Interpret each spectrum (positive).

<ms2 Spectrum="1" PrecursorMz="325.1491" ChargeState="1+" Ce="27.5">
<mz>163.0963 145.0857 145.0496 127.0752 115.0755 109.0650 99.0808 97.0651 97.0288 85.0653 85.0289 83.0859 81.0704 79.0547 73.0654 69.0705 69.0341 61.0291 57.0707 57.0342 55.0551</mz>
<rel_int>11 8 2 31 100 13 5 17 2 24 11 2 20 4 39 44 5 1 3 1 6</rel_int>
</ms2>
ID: Fragment formulas: 127.0752 C7H11O2+, 115.0755 C6H11O2+, 73.0654 C4H9O+, 69.0705 C5H9+. Likely formula C13H24O9 ([M+H]+, ion C13H25O9+).

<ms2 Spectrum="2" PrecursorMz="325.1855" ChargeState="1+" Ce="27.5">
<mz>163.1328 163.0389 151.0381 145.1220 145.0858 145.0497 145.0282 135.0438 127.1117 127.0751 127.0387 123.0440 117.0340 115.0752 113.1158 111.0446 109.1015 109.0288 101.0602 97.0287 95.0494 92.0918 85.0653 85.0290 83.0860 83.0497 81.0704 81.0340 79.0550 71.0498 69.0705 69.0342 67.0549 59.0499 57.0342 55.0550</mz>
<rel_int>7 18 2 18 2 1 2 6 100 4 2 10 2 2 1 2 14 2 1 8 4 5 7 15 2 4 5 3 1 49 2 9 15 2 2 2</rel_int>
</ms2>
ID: Assigned ions: 163.0389 C9H7O3+, 145.1220 C8H17O2+, 127.1117 C8H15O+, 85.0290 C4H5O2+, 71.0498 C4H7O+, 67.0549 C5H7+. Likely formula C14H28O8 ([M+H]+, ion C14H29O8+). Class: Fatty Acyls.

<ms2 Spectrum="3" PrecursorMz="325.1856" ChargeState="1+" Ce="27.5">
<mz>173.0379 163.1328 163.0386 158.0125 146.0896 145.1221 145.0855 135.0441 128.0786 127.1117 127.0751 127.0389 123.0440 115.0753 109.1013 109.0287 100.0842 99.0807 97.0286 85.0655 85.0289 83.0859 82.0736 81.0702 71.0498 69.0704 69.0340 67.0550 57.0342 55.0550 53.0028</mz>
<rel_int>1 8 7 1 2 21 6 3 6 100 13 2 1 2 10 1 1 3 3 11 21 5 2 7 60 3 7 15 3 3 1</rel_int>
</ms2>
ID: Main product ions: 145.1221 C8H17O2+, 127.1117 C8H15O+, 127.0751 C7H11O2+, 85.0289 C4H5O2+, 71.0498 C4H7O+, 67.0550 C5H7+. Likely formula C14H28O8 ([M+H]+, ion C14H29O8+).

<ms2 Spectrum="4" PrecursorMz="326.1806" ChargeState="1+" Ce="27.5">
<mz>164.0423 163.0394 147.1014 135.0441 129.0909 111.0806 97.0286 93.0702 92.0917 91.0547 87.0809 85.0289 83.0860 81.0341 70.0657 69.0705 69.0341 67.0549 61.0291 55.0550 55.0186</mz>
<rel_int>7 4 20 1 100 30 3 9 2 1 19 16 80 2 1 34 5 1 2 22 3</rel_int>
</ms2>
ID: Fragment formulas: 129.0909 C7H13O2+, 83.0860 C6H11+, 69.0705 C5H9+. Likely formula C13H24O8 ([M+NH4]+, ion C13H28NO8+).

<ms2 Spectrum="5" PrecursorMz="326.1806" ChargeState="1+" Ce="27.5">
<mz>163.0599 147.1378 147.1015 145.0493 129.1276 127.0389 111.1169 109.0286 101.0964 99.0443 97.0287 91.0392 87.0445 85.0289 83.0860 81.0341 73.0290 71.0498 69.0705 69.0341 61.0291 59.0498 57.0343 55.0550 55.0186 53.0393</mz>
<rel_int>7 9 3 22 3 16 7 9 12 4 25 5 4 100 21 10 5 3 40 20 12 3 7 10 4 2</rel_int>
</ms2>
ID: Assigned ions: 145.0493 C6H9O4+, 97.0287 C5H5O2+, 85.0289 C4H5O2+, 83.0860 C6H11+, 69.0705 C5H9+, 69.0341 C4H5O+. Likely formula C13H24O8 ([M+NH4]+, ion C13H28NO8+). Class: Fatty Acyls.

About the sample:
Organism listed for the study: Crataegus pinnatifida
Instrument: Q Exactive
Project: Reference metabolome of Crataegus pinnatifida, several tissues, redundant spectra removed
